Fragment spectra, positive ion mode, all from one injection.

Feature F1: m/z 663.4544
ABUNDANT (over 33%): 383.1409 [C22H24O4P+]; 439.2036 [C26H32O4P+]; 495.2662 [C30H40O4P+ loss of C12H24]; 551.3290 [C34H48O4P+ loss of C8H16]; 607.3915 [C38H56O4P+ loss of C4H8]. LESS ABUNDANT (8 to 33%): 327.0781; 663.4537 [C42H64O4P+ (precursor)].
Result: [M+H]+, C42H63O4P, CC(C)(C)c1ccc(OP(=O)(Oc2ccc(C(C)(C)C)cc2C(C)(C)C)Oc2ccc(C(C)(C)C)cc2C(C)(C)C)c(C(C)(C)C)c1, Tris(2,4-di-tert-butylphenyl)phosphate [level 2]. Class: Organic acids and derivatives / Organic phosphoric acids and derivatives. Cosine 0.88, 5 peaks. It comes off at 765 s.

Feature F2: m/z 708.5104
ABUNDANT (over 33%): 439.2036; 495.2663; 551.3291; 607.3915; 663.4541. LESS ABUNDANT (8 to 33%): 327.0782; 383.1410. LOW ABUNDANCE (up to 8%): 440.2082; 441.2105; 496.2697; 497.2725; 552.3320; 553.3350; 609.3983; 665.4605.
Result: No confident match or formula. It comes off at 764 s.

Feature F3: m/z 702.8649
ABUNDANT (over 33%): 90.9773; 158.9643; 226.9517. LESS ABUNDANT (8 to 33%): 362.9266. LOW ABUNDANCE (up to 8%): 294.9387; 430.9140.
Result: Not annotated. It comes off at 818 s.

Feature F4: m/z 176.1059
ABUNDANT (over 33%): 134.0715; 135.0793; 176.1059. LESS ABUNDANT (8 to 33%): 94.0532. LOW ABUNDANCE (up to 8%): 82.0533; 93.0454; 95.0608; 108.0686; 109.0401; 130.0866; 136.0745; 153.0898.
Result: Unknown. It comes off at 816 s.

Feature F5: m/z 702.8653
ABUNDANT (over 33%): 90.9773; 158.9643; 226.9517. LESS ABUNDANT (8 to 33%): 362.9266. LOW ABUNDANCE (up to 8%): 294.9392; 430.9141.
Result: Unassigned. It comes off at 780 s.

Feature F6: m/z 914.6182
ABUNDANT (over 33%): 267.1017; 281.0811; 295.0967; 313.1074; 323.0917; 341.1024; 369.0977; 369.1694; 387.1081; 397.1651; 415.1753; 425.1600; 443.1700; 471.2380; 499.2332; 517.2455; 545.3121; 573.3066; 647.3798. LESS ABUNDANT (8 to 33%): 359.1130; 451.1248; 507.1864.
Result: No annotation. It comes off at 680 s.

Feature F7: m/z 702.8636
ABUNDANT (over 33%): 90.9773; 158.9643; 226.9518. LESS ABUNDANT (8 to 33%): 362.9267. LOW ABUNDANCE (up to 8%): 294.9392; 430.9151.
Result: No annotation. It comes off at 809 s.

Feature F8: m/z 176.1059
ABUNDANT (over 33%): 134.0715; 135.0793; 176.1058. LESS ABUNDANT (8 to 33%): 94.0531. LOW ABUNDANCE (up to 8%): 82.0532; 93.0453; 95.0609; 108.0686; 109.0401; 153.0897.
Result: No annotation. It comes off at 671 s.

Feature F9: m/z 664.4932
ABUNDANT (over 33%): 523.4727 [C33H63O4+ loss of C2H8NO4P]. LESS ABUNDANT (8 to 33%): 81.0706 [C6H9+]; 95.0861 [C7H11+]; 109.1017 [C8H13+]. LOW ABUNDANCE (up to 8%): 83.0862 [C6H11+]; 85.1019 [C6H13+]; 97.1017 [C7H13+]; 111.1172 [C8H15+]; 123.1172 [C9H15+]; 125.1329; 137.1326; 268.2634; 299.2582.
Result: Lipid: PE 30:0 (C35H70NO8P, [M+H]+). It comes off at 823 s.

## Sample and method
Source: Mus musculus
Acquired on: Q Exactive
Study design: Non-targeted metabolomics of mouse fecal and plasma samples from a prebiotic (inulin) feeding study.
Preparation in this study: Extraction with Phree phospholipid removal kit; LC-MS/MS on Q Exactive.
Extract: Phree phospholipid removal kit
Material: plasma
Treatment: inulin prebiotic
Title: Plasma and Fecal Samples
Accession: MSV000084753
